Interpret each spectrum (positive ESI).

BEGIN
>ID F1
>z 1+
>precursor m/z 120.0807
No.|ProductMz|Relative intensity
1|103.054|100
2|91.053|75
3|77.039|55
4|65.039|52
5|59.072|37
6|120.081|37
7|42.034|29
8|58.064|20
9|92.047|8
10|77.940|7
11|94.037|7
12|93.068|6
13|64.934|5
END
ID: Composition C8H10N+; not identified further. Estimated probability 1.00. Observed at 1186 s.
Annotated peaks: m/z 42.034 C2H4N+ (loss of C6H6); m/z 65.039 C5H5+ (loss of C3H5N); m/z 77.039 C6H5+ (loss of C2H5N); m/z 91.053 C7H7+ (loss of CH3N); m/z 103.054 C8H7+ (loss of NH3); m/z 120.081 C8H10N+ (precursor)

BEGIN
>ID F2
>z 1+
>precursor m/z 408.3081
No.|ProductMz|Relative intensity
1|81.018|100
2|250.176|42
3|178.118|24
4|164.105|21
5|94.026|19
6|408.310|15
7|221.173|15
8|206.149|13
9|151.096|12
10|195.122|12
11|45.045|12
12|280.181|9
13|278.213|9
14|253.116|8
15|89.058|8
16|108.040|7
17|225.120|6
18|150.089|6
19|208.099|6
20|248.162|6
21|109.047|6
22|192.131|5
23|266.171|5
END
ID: Not annotated. Observed at 1182 s.

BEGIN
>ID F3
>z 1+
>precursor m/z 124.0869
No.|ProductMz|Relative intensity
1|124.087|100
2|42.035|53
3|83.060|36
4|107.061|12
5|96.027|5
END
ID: Composition C6H10N3+; not identified further. Estimated probability 1.00. Observed at 1192 s.
Annotated peaks: m/z 42.035 C2H4N+ (loss of C4H6N2); m/z 83.060 C4H7N2+ (loss of C2H3N); m/z 107.061 C6H7N2+ (loss of NH3); m/z 124.087 C6H10N3+ (precursor)

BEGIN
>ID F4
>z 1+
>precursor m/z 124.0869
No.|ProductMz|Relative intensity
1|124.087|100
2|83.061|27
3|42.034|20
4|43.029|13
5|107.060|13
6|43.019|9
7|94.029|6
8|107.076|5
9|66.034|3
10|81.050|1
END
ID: Composition C6H10N3+; not identified further. Estimated probability 1.00. Observed at 1193 s.
Annotated peaks: m/z 42.034 C2H4N+ (loss of C4H6N2); m/z 66.034 C4H4N+ (loss of C2H6N2); m/z 83.061 C4H7N2+ (loss of C2H3N); m/z 107.060 C6H7N2+ (loss of NH3); m/z 124.087 C6H10N3+ (precursor)

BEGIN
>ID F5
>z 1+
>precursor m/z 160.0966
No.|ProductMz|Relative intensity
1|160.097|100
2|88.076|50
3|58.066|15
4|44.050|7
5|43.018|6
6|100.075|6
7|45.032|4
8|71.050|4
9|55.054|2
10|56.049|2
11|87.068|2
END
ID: Level 3: C7H13NO3 | [M+H]+ | Betonicine or isomer | C[N+]1(C)CC(O)CC1C(=O)[O-]. Belongs to Carboxylic acids and derivatives. Observed at 1195 s.
Annotated peaks: m/z 43.018 C2H3O+; m/z 44.050 C2H6N+; m/z 55.054 C4H7+; m/z 56.049 C3H6N+; m/z 58.066 C3H8N+; m/z 88.076 C4H10NO+ (loss of C3H4O2); m/z 100.075 C5H10NO+ (loss of C2H4O2); m/z 160.097 C7H14NO3+ (precursor)

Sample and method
Organism or sample type: Homo sapiens
Mass spectrometer: 6545 Q-TOF LC/MS
Dose: 5 uL injection
Study: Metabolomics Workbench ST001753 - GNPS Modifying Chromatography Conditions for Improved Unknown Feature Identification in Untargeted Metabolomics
